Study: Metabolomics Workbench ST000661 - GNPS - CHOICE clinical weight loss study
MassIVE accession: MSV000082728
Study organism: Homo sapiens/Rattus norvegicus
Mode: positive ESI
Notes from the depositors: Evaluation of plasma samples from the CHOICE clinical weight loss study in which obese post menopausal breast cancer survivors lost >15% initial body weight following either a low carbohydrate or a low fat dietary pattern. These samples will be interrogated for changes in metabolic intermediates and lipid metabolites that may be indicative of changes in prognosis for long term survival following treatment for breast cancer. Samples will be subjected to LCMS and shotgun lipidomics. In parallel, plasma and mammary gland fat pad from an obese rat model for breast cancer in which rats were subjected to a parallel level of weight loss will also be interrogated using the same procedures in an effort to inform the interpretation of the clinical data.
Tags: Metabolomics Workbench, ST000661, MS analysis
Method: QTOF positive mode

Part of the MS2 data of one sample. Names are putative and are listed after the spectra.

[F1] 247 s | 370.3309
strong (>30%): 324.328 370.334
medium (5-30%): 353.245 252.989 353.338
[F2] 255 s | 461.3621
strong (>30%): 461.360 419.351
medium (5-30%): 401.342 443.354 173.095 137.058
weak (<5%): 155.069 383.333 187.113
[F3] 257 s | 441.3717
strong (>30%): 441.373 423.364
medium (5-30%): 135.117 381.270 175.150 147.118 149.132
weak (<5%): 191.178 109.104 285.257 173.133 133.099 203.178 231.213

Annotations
F1 (370.3309): The ion is C22H44NO3+.
Assigned peaks: 324.328 = C21H42NO+ (loss of CH2O2); 370.334 = precursor
F2 (461.3621): The ion is C29H49O4+.
Assigned peaks: 187.113 = C13H15O+; 383.333 = C27H43O+ (loss of C2H6O3); 401.342 = C27H45O2+ (loss of C2H4O2); 419.351 = C27H47O3+ (loss of C2H2O); 443.354 = C29H47O3+ (loss of H2O); 461.360 = precursor
F3 (441.3717): The ion is C30H49O2+.
Assigned peaks: 135.117 = C10H15+; 149.132 = C11H17+; 173.133 = C13H17+; 203.178 = C15H23+; 285.257 = C21H33+; 423.364 = C30H47O+ (loss of H2O); 441.373 = precursor
Structure candidates for C30H48O2 [M+H]+, most likely first: 0.05 C=C(C)C1CCC2(C)C(=O)CC3(C)C(CCC4C5(C)CCC(O)C(C)(C)C5CCC43C)C12; 0.04 CC(C)=CC(=O)CC(C)C1CCC2(C)C3CCC4C(C)(CCC(O)C4(C)C)C3=CCC12C; 0.03 C=C(C)C1CCC2(C)CCC3(C)C(CCC4C5(C)CC(O)C(=O)C(C)(C)C5CCC43C)C12; 0.88 none of these
